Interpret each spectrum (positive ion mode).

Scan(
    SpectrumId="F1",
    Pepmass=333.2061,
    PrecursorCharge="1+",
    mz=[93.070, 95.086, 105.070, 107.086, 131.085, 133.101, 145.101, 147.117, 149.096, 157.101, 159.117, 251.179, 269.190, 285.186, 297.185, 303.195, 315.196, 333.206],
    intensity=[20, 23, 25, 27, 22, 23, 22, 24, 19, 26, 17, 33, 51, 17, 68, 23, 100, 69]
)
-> Composition C20H29O4+; not identified further. Estimated probability 1.00. Observed at 3.8 min.
Fragment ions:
  93.070 = C7H9+
  95.086 = C7H11+
  105.070 = C8H9+
  107.086 = C8H11+
  131.085 = C10H11+
  133.101 = C10H13+
  145.101 = C11H13+
  147.117 = C11H15+
  149.096 = C10H13O+
  157.101 = C12H13+
  159.117 = C12H15+
  251.179 = C19H23+ (CH6O4 lost)
  269.190 = C19H25O+ (CH2O2 + H2O lost)
  285.186 = C19H25O2+ (CH4O2 lost)
  297.185 = C20H25O2+ (2 H2O lost)
  303.195 = C19H27O3+ (CH2O lost)
  315.196 = C20H27O3+ (H2O lost)
  333.206 = C20H29O4+ (precursor)

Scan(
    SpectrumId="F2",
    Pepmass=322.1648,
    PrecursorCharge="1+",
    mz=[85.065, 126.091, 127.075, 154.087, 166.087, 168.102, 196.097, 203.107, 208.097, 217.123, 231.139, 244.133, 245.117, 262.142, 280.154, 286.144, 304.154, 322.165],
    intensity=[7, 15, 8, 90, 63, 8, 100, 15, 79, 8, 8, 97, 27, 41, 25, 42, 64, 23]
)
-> Likely formula C17H23NO5 ([M+H]+, ion C17H24NO5+). Estimated probability 0.72. Observed at 3.8 min.
Fragment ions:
  85.065 = C5H9O+
  126.091 = C7H12NO+
  127.075 = C7H11O2+
  154.087 = C8H12NO2+
  166.087 = C9H12NO2+
  168.102 = C9H14NO2+
  196.097 = C10H14NO3+
  203.107 = C13H15O2+
  208.097 = C11H14NO3+
  217.123 = C14H17O2+
  231.139 = C15H19O2+ (C2H5NO3 lost)
  244.133 = C15H18NO2+ (C2H6O3 lost)
  245.117 = C15H17O3+ (C2H7NO2 lost)
  262.142 = C15H20NO3+ (C2H4O2 lost)
  280.154 = C15H22NO4+ (C2H2O lost)
  286.144 = C17H20NO3+ (2 H2O lost)
  304.154 = C17H22NO4+ (H2O lost)
  322.165 = C17H24NO5+ (precursor)

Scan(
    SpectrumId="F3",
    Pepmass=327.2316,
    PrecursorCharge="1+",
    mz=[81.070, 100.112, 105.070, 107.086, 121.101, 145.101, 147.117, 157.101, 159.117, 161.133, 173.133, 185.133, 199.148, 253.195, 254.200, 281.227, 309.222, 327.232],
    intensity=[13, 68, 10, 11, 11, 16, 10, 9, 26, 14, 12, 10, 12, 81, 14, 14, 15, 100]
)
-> Composition C22H31O2+; not identified further. Estimated probability 0.99. Observed at 4.1 min.
Fragment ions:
  81.070 = C6H9+
  105.070 = C8H9+
  107.086 = C8H11+
  121.101 = C9H13+
  145.101 = C11H13+
  147.117 = C11H15+
  157.101 = C12H13+
  159.117 = C12H15+
  161.133 = C12H17+
  173.133 = C13H17+
  185.133 = C14H17+
  199.148 = C15H19+
  253.195 = C19H25+ (C3H6O2 lost)
  281.227 = C21H29+ (CH2O2 lost)
  309.222 = C22H29O+ (H2O lost)
  327.232 = C22H31O2+ (precursor)

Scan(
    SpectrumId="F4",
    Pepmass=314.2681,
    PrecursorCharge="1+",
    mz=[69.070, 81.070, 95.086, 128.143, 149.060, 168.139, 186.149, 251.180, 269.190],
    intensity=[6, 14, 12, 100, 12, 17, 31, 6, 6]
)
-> Composition C18H36NO3+; not identified further. Estimated probability 0.99. Observed at 4.5 min.
Fragment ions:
  69.070 = C5H9+
  81.070 = C6H9+
  95.086 = C7H11+
  128.143 = C8H18N+
  168.139 = C10H18NO+
  186.149 = C10H20NO2+

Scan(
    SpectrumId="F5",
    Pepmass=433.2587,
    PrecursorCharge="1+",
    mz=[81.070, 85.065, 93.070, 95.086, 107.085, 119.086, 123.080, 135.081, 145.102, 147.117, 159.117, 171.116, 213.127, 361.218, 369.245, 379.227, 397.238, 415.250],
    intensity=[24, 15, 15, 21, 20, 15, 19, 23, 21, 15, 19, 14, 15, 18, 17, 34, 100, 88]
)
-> Composition C25H37O6+; not identified further. Estimated probability 1.00. Observed at 3.9 min.
Ranked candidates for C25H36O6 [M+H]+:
  Erinacine E, CC(C)C1=C2C3CC=C4C(O)C5(O)COC6OC(C4C6(O)C5O)C3(C)CCC2(C)CC1 0.11
  other 0.89
Fragment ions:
  81.070 = C6H9+
  85.065 = C5H9O+
  93.070 = C7H9+
  95.086 = C7H11+
  107.085 = C8H11+
  119.086 = C9H11+
  123.080 = C8H11O+
  135.081 = C9H11O+
  145.102 = C11H13+
  147.117 = C11H15+
  159.117 = C12H15+
  171.116 = C13H15+
  213.127 = C15H17O+
  361.218 = C25H29O2+ (H8O4 lost)
  379.227 = C25H31O3+ (3 H2O lost)
  397.238 = C25H33O4+ (2 H2O lost)
  415.250 = C25H35O5+ (H2O lost)

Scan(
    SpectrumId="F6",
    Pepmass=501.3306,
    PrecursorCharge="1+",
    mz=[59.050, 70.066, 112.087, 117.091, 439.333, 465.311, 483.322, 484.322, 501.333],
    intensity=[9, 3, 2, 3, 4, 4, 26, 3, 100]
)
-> Composition C29H45N2O5+; not identified further. Estimated probability 0.98. Observed at 4.5 min.
Fragment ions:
  59.050 = C3H7O+
  70.066 = C4H8N+
  117.091 = C6H13O2+
  439.333 = C28H43N2O2+ (CH2O3 lost)
  465.311 = C29H41N2O3+ (2 H2O lost)
  483.322 = C29H43N2O4+ (H2O lost)
  501.333 = C29H45N2O5+ (precursor)

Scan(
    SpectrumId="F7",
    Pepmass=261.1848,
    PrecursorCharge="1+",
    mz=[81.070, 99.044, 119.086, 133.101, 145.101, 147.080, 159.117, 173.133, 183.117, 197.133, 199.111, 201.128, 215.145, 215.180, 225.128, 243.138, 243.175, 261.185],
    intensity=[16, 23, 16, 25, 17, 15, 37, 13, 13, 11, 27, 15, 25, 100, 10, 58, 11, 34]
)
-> Likely formula C17H24O2 ([M+H]+, ion C17H25O2+). Estimated probability 0.91. Observed at 4.1 min.
Fragment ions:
  81.070 = C6H9+
  99.044 = C5H7O2+
  119.086 = C9H11+
  133.101 = C10H13+
  145.101 = C11H13+
  147.080 = C10H11O+
  159.117 = C12H15+
  173.133 = C13H17+ (C4H8O2 lost)
  183.117 = C14H15+ (C3H10O2 lost)
  197.133 = C15H17+ (C2H8O2 lost)
  199.111 = C14H15O+ (C3H10O lost)
  201.128 = C14H17O+ (C3H8O lost)
  215.180 = C16H23+ (CH2O2 lost)
  243.175 = C17H23O+ (H2O lost)
  261.185 = C17H25O2+ (precursor)

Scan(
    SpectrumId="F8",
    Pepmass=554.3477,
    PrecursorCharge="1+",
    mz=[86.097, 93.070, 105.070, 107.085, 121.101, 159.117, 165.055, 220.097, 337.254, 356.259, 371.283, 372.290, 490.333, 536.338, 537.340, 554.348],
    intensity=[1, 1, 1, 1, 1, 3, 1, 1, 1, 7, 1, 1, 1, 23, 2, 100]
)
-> Best ion formula, uncertain: C33H48NO6+. Estimated probability 0.51. Observed at 4.1 min.
Fragment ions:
  86.097 = C5H12N+
  93.070 = C7H9+
  105.070 = C8H9+
  107.085 = C8H11+
  121.101 = C9H13+
  159.117 = C12H15+
  165.055 = C9H9O3+
  220.097 = C12H14NO3+
  337.254 = C24H33O+
  356.259 = C23H34NO2+
  372.290 = C24H38NO2+
  490.333 = C32H44NO3+ (CH2O2 + H2O lost)
  536.338 = C33H46NO5+ (H2O lost)
  554.348 = C33H48NO6+ (precursor)

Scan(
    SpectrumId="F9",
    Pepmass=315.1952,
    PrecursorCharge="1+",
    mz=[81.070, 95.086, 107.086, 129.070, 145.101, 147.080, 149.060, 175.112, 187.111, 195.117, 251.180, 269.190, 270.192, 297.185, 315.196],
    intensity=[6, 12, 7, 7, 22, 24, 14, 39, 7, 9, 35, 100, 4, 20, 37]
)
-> Level 3: related to the [M+H-H2O]+ ion of 7-hydroxy-1,4a-dimethyl-9-oxo-7-propan-2-yl-2,3,4,4b,5,6,10,10a-octahydrophenanthrene-1-carboxylic acid, CC(C)C1(O)C=C2C(=O)CC3C(C)(C(=O)O)CCCC3(C)C2CC1, with -H2 (-2.0157 Da). (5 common, 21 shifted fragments) Ion formula C20H27O3+. The link is tentative. Observed at 4.0 min.
Fragment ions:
  81.070 = C6H9+
  95.086 = C7H11+
  107.086 = C8H11+
  145.101 = C11H13+
  147.080 = C10H11O+
  175.112 = C12H15O+
  187.111 = C13H15O+
  195.117 = C15H15+
  251.180 = C19H23+ (CH2O2 + H2O lost)
  269.190 = C19H25O+ (CH2O2 lost)
  297.185 = C20H25O2+ (H2O lost)
  315.196 = C20H27O3+ (precursor)

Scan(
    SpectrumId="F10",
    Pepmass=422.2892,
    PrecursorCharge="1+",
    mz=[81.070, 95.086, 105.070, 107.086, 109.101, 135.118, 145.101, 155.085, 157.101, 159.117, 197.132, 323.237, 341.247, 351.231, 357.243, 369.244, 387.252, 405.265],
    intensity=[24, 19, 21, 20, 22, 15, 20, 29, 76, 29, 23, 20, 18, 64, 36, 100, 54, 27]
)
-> Level 3: related to the [M+NH4]+ ion of Dehydrocholic acid, CC(CCC(=O)O)C1CCC2C3C(=O)CC4CC(=O)CCC4(C)C3CC(=O)C12C, with +H2 (+2.0157 Da). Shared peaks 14, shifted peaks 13. Ion C24H40NO5+, neutral C24H36O5. The formula is firmer than the structure. Observed at 4.2 min.
Fragment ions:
  81.070 = C6H9+
  95.086 = C7H11+
  105.070 = C8H9+
  107.086 = C8H11+
  109.101 = C8H13+
  145.101 = C11H13+
  155.085 = C12H11+
  157.101 = C12H13+
  159.117 = C12H15+
  197.132 = C15H17+
  323.237 = C23H31O+ (CH9NO4 lost)
  341.247 = C23H33O2+ (CH7NO3 lost)
  351.231 = C24H31O2+ (H9NO3 lost)
  369.244 = C24H33O3+ (2 H2O + NH3 lost)
  387.252 = C24H35O4+ (H2O + NH3 lost)
  405.265 = C24H37O5+ (NH3 lost)

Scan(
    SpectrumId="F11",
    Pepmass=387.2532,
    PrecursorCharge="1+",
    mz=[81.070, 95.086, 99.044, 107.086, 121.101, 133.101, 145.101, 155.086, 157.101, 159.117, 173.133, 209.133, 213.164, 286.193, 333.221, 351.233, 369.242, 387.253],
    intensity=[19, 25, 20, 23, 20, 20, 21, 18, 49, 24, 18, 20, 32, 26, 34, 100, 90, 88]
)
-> Level 3: related to the [M+H-H2O]+ ion of Gitoxigenin, CC12CCC(O)CC1CCC1C2CCC2(C)C(C3=CC(=O)OC3)C(O)CC12O, with +CH2 (+14.0157 Da). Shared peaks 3, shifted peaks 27. That gives C24H35O4+. The scaffold is a hypothesis. Observed at 4.1 min.
Fragment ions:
  81.070 = C6H9+
  95.086 = C7H11+
  107.086 = C8H11+
  121.101 = C9H13+
  133.101 = C10H13+
  145.101 = C11H13+
  155.086 = C12H11+
  157.101 = C12H13+
  159.117 = C12H15+
  173.133 = C13H17+
  209.133 = C16H17+
  213.164 = C16H21+
  333.221 = C24H29O+ (3 H2O lost)
  351.233 = C24H31O2+ (2 H2O lost)
  369.242 = C24H33O3+ (H2O lost)
  387.253 = C24H35O4+ (precursor)

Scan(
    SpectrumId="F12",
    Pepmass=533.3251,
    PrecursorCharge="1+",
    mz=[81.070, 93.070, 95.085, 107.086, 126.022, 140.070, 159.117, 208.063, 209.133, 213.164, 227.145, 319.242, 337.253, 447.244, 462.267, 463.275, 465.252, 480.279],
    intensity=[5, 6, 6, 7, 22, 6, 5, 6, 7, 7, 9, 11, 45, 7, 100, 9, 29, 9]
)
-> Level 3: C26H45NO7S | [M+NH4]+ | Taurocholic acid or isomer | CC(CCC(=O)NCCS(=O)(=O)O)C1CCC2C3C(O)CC4CC(O)CCC4(C)C3CC(O)C12C. Compound class: Lipids and lipid-like molecules > Steroids and steroid derivatives. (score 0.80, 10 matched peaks). Observed at 4.2 min.
Fragment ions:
  126.022 = C2H8NO3S+
  159.117 = C12H15+
  213.164 = C16H21+
  462.267 = C26H40NO4S+ (H9NO3 lost)
  480.279 = C26H42NO5S+ (2 H2O + NH3 lost)

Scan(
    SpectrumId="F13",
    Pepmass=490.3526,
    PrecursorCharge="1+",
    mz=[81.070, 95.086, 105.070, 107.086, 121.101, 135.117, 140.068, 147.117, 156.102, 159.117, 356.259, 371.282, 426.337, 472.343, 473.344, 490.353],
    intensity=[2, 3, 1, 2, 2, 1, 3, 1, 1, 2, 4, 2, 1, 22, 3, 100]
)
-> Composition C29H48NO5+; not identified further. Estimated probability 0.99. Observed at 4.4 min.
Fragment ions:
  81.070 = C6H9+
  95.086 = C7H11+
  105.070 = C8H9+
  107.086 = C8H11+
  121.101 = C9H13+
  135.117 = C10H15+
  147.117 = C11H15+
  156.102 = C8H14NO2+
  159.117 = C12H15+
  356.259 = C23H34NO2+
  371.282 = C24H37NO2+•
  426.337 = C28H44NO2+ (CH2O2 + H2O lost)
  472.343 = C29H46NO4+ (H2O lost)
  490.353 = C29H48NO5+ (precursor)

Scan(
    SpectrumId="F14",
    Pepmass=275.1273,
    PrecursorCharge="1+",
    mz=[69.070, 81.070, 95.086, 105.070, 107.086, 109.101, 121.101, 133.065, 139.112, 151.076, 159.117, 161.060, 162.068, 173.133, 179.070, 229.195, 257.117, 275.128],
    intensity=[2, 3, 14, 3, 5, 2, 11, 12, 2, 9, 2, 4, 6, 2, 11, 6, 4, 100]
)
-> Composition C16H19O4+; not identified further. Estimated probability 1.00. Observed at 4.4 min.
Fragment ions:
  69.070 = C5H9+
  81.070 = C6H9+
  95.086 = C7H11+
  105.070 = C8H9+
  107.086 = C8H11+
  109.101 = C8H13+
  121.101 = C9H13+
  133.065 = C9H9O+
  139.112 = C9H15O+
  151.076 = C9H11O2+
  159.117 = C12H15+
  161.060 = C10H9O2+
  162.068 = C10H10O2+•
  173.133 = C13H17+
  179.070 = C10H11O3+ (C6H8O lost)
  257.117 = C16H17O3+ (H2O lost)
  275.128 = C16H19O4+ (precursor)

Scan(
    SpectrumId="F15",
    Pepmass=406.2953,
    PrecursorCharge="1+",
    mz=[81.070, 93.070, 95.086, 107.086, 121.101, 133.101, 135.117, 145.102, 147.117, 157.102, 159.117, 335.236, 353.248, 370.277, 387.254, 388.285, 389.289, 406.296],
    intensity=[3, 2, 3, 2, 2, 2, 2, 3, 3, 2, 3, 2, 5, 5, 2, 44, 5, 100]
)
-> Level 3: related to the [M+H]+ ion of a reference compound, COC(=O)CCC(C)C1CCC2C3CC(=O)C4CC(O)CCC4(C)C3CCC12C, with +N -CH (+0.9952 Da). 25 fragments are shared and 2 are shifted. Formula C24H39NO4, [M+H]+. The formula is firmer than the structure. Observed at 3.9 min.
Fragment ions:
  81.070 = C6H9+
  93.070 = C7H9+
  95.086 = C7H11+
  107.086 = C8H11+
  121.101 = C9H13+
  133.101 = C10H13+
  135.117 = C10H15+
  145.102 = C11H13+
  147.117 = C11H15+
  157.102 = C12H13+
  159.117 = C12H15+
  388.285 = C24H38NO3+ (H2O lost)
  406.296 = C24H40NO4+ (precursor)

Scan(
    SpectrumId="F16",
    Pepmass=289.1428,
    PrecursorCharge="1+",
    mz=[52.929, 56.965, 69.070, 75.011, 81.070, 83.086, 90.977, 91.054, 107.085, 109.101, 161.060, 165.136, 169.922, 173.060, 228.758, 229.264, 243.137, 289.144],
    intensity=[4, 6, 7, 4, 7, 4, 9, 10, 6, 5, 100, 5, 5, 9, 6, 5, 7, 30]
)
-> Composition C17H21O4+; not identified further. Estimated probability 0.99. Observed at 4.4 min.
Fragment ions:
  69.070 = C5H9+
  81.070 = C6H9+
  83.086 = C6H11+
  91.054 = C7H7+
  107.085 = C8H11+
  109.101 = C8H13+
  161.060 = C10H9O2+
  173.060 = C11H9O2+
  243.137 = C16H19O2+ (CH2O2 lost)
  289.144 = C17H21O4+ (precursor)

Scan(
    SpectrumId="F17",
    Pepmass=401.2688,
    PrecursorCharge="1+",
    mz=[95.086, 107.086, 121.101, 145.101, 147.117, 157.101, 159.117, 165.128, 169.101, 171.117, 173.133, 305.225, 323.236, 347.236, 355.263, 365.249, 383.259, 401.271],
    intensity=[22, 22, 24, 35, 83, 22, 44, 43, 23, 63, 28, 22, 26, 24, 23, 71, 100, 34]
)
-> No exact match. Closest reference: 9-acetyl-17-hydroxy-10,14-dimethyl-20-oxahexacyclo[11.9.0.0<2,10>.0<4,9>.0<14, 19>.0<19,21>]docosane, CC(=O)C12CCCCC1CC1C3CC4OC45CC(O)CCC5(C)C3CCC12C ([M+H]+ 387.2894), shifted by +13.9793 (+O -H2). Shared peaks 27, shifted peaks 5. That gives C25H36O4 ([M+H]+). The scaffold is a hypothesis. Observed at 4.3 min.
Fragment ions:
  95.086 = C7H11+
  107.086 = C8H11+
  121.101 = C9H13+
  145.101 = C11H13+
  147.117 = C11H15+
  157.101 = C12H13+
  159.117 = C12H15+
  171.117 = C13H15+
  173.133 = C13H17+
  323.236 = C23H31O+ (C2H6O3 lost)
  347.236 = C25H31O+ (3 H2O lost)
  365.249 = C25H33O2+ (2 H2O lost)
  383.259 = C25H35O3+ (H2O lost)
  401.271 = C25H37O4+ (precursor)

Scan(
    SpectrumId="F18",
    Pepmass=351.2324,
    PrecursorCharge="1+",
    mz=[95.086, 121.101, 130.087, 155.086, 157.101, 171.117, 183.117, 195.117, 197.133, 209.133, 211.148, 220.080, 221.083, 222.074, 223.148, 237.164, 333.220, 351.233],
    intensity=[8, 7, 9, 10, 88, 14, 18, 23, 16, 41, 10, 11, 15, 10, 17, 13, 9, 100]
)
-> Composition C24H31O2+; not identified further. Estimated probability 0.96. Observed at 3.9 min.
Fragment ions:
  95.086 = C7H11+
  121.101 = C9H13+
  155.086 = C12H11+
  157.101 = C12H13+
  171.117 = C13H15+
  183.117 = C14H15+
  195.117 = C15H15+
  197.133 = C15H17+
  209.133 = C16H17+
  211.148 = C16H19+
  223.148 = C17H19+
  237.164 = C18H21+
  333.220 = C24H29O+ (H2O lost)
  351.233 = C24H31O2+ (precursor)

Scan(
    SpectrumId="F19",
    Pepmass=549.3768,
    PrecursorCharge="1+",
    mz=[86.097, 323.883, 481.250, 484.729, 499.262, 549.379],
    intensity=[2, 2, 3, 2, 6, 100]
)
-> Unassigned. Observed at 4.3 min.

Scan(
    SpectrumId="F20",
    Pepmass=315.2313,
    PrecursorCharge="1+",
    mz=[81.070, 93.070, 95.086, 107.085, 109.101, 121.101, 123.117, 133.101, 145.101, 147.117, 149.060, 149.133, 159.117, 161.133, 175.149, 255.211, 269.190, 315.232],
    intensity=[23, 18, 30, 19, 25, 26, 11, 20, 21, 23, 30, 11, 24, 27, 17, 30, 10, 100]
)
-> Composition C21H31O2+; not identified further. Estimated probability 1.00. Observed at 4.3 min.
Fragment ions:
  81.070 = C6H9+
  93.070 = C7H9+
  95.086 = C7H11+
  107.085 = C8H11+
  109.101 = C8H13+
  121.101 = C9H13+
  123.117 = C9H15+
  133.101 = C10H13+
  145.101 = C11H13+
  147.117 = C11H15+
  149.060 = C9H9O2+
  149.133 = C11H17+
  159.117 = C12H15+
  161.133 = C12H17+
  175.149 = C13H19+
  255.211 = C19H27+ (C2H4O2 lost)
  269.190 = C19H25O+ (C2H6O lost)
  315.232 = C21H31O2+ (precursor)

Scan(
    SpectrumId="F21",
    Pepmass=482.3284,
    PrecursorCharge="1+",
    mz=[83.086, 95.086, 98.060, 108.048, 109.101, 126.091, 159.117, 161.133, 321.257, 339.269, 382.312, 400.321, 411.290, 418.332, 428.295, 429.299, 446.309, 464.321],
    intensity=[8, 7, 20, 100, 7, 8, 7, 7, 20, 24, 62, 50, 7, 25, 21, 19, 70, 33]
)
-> Likely formula C27H47NO4S ([M+H]+, ion C27H48NO4S+). Likely class: Steroids and steroid derivatives. Estimated probability 0.92. Observed at 4.5 min.
Ranked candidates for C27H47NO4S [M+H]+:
  CC(CCC(=O)NCCS(C)=O)C1CCC2C3C(O)CC4CC(O)CCC4(C)C3CCC12C 0.27
  CC(CCC(=O)NCCS(C)=O)C1CCC2C3CCC4CC(O)CCC4(C)C3CC(O)C12C 0.11
  CC(CCC(=O)NCCS(C)=O)C1CCC2C3CC(O)C4CC(O)CCC4(C)C3CCC12C (in silico) 0.06
  other 0.56
Fragment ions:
  83.086 = C6H11+
  95.086 = C7H11+
  98.060 = C5H8NO+
  108.048 = C3H10NOS+
  109.101 = C8H13+
  126.091 = C7H12NO+
  159.117 = C12H15+
  161.133 = C12H17+
  321.257 = C24H33+
  339.269 = C24H35O+
  400.321 = C26H42NO2+ (CH6O2S lost)
  418.332 = C26H44NO3+ (CH4OS lost)
  446.309 = C27H44NO2S+ (2 H2O lost)
  464.321 = C27H46NO3S+ (H2O lost)

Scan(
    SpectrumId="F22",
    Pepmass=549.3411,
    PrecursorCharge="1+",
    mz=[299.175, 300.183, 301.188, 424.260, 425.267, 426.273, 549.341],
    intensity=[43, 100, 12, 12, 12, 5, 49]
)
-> No annotation. Observed at 4.3 min.

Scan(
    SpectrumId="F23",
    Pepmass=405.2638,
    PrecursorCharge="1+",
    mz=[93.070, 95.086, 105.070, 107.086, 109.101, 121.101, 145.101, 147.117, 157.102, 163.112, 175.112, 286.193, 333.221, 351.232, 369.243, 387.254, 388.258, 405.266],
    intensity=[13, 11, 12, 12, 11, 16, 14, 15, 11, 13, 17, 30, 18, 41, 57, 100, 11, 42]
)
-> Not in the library, but it fragments like a known compound (CC(CCC(=O)O)C1CCC2C3C(=O)CC4CC(=O)CCC4(C)C3CCC12C) offset by +15.9949 = +O. 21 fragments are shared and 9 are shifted. Formula C24H36O5, [M+H]+. Treat the relationship as a lead only. Observed at 4.1 min.
Fragment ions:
  93.070 = C7H9+
  95.086 = C7H11+
  105.070 = C8H9+
  107.086 = C8H11+
  109.101 = C8H13+
  121.101 = C9H13+
  145.101 = C11H13+
  147.117 = C11H15+
  157.102 = C12H13+
  163.112 = C11H15O+
  175.112 = C12H15O+
  333.221 = C24H29O+ (H8O4 lost)
  351.232 = C24H31O2+ (3 H2O lost)
  369.243 = C24H33O3+ (2 H2O lost)
  387.254 = C24H35O4+ (H2O lost)
  405.266 = C24H37O5+ (precursor)

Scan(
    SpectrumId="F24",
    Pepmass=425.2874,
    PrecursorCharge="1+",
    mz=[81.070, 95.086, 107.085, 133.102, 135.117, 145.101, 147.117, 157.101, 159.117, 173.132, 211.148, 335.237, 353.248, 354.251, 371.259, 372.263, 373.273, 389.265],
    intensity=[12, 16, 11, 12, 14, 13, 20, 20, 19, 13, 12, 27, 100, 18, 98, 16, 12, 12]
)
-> Likely formula C24H40O6 ([M+H]+, ion C24H41O6+). Likely class: Steroids and steroid derivatives. Estimated probability 0.91. Observed at 4.2 min.
Ranked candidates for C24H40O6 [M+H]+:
  CC(CCC(=O)O)C1CCC2C3C(O)C(O)C4CC(O)CCC4(C)C3CC(O)C12C 0.17
  CC(CCC(=O)O)C1(O)CCC2C3C(O)CC4CC(O)CCC4(C)C3CC(O)C21C 0.12
  CC(CCC(=O)O)C1C(O)CC2C3C(O)CC4CC(O)CCC4(C)C3CC(O)C21C 0.08
  1beta-Hydroxycholic acid, CC(CCC(=O)O)C1CCC2C3C(O)CC4CC(O)CC(O)C4(C)C3CC(O)C12C 0.08
  other 0.55
Fragment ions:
  81.070 = C6H9+
  95.086 = C7H11+
  107.085 = C8H11+
  133.102 = C10H13+
  135.117 = C10H15+
  145.101 = C11H13+
  147.117 = C11H15+
  157.101 = C12H13+
  159.117 = C12H15+
  173.132 = C13H17+
  211.148 = C16H19+
  335.237 = C24H31O+ (H10O5 lost)
  353.248 = C24H33O2+ (H8O4 lost)
  371.259 = C24H35O3+ (3 H2O lost)

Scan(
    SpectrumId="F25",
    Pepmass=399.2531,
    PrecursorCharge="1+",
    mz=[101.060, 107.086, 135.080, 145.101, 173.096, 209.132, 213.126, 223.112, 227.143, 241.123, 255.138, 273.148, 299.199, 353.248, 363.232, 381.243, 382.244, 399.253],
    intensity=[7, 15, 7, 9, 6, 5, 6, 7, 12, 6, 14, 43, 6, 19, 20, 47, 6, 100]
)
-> Composition C25H35O4+; not identified further. Likely class: Prenol lipids. Estimated probability 1.00. Observed at 4.2 min.
Fragment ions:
  101.060 = C5H9O2+
  107.086 = C8H11+
  135.080 = C9H11O+
  145.101 = C11H13+
  173.096 = C12H13O+
  209.132 = C16H17+
  213.126 = C15H17O+
  223.112 = C16H15O+
  227.143 = C16H19O+
  241.123 = C16H17O2+
  255.138 = C17H19O2+
  273.148 = C17H21O3+
  299.199 = C20H27O2+
  353.248 = C24H33O2+ (CH2O2 lost)
  363.232 = C25H31O2+ (2 H2O lost)
  381.243 = C25H33O3+ (H2O lost)
  399.253 = C25H35O4+ (precursor)

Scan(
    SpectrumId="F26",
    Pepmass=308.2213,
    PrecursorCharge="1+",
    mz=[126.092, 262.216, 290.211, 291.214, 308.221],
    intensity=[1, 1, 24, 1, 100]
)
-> Likely formula C18H29NO3 ([M+H]+, ion C18H30NO3+). Estimated probability 0.97. Observed at 4.0 min.
Ranked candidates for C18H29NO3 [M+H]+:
  1-hydroxy-12-(5-hydroxy-6-methylpyridin-2-yl)dodecan-6-one, Cc1nc(CCCCCCC(=O)CCCCCO)ccc1O 0.06
  12-(4-hydroxyanilino)dodecanoic acid, O=C(O)CCCCCCCCCCCNc1ccc(O)cc1 0.04
  O=C(O)CC1(CN2CC3(CCCCC3)CC2=O)CCCCC1 0.03
  other 0.87
Fragment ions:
  126.092 = C7H12NO+
  262.216 = C17H28NO+ (CH2O2 lost)
  290.211 = C18H28NO2+ (H2O lost)
  308.221 = C18H30NO3+ (precursor)

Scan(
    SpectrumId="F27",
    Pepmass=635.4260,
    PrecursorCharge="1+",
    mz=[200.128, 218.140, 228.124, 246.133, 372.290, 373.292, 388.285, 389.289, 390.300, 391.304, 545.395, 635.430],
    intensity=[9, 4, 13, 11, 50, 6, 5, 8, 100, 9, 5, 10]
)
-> Best formula C35H58N2O8 as [M+H]+; not identified further. Observed at 4.6 min.
Fragment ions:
  200.128 = C10H18NO3+
  218.140 = C10H20NO4+
  228.124 = C11H18NO4+
  246.133 = C11H20NO5+
  372.290 = C24H38NO2+
  388.285 = C24H38NO3+
  389.289 = C21H41O6+
  390.300 = C24H40NO3+
  545.395 = C32H53N2O5+ (C3H6O3 lost)
  635.430 = C35H59N2O8+ (precursor)

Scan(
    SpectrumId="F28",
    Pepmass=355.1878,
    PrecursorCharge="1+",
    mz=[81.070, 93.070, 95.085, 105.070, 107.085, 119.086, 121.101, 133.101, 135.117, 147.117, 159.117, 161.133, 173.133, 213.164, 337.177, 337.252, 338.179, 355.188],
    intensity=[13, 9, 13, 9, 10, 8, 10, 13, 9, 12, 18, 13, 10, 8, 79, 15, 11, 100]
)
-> Likely formula C20H28O4 ([M+Na]+, ion C20H28NaO4+). Estimated probability 0.94. Observed at 4.6 min.
Fragment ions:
  81.070 = C6H9+
  93.070 = C7H9+
  95.085 = C7H11+
  105.070 = C8H9+
  107.085 = C8H11+
  119.086 = C9H11+
  121.101 = C9H13+
  133.101 = C10H13+
  135.117 = C10H15+
  147.117 = C11H15+
  159.117 = C12H15+
  161.133 = C12H17+
  173.133 = C13H17+
  213.164 = C16H21+
  337.177 = C20H26NaO3+ (H2O lost)
  355.188 = C20H28NaO4+ (precursor)

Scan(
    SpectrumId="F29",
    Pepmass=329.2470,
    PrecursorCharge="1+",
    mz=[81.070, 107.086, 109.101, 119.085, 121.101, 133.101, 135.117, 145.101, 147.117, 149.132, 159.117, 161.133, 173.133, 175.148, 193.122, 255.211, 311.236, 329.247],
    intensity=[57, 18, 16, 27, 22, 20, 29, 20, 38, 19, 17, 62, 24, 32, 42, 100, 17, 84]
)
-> Composition C22H33O2+; not identified further. Likely class: Steroids and steroid derivatives. Possibly formed in the source. Estimated probability 1.00. Observed at 4.6 min.
Fragment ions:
  81.070 = C6H9+
  107.086 = C8H11+
  109.101 = C8H13+
  119.085 = C9H11+
  121.101 = C9H13+
  133.101 = C10H13+
  135.117 = C10H15+
  145.101 = C11H13+
  147.117 = C11H15+
  149.132 = C11H17+
  159.117 = C12H15+
  161.133 = C12H17+
  173.133 = C13H17+
  175.148 = C13H19+
  193.122 = C12H17O2+
  255.211 = C19H27+ (C3H6O2 lost)
  311.236 = C22H31O+ (H2O lost)
  329.247 = C22H33O2+ (precursor)

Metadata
Source: Rattus norvegicus
MS platform: maXis
Material: feces
Method: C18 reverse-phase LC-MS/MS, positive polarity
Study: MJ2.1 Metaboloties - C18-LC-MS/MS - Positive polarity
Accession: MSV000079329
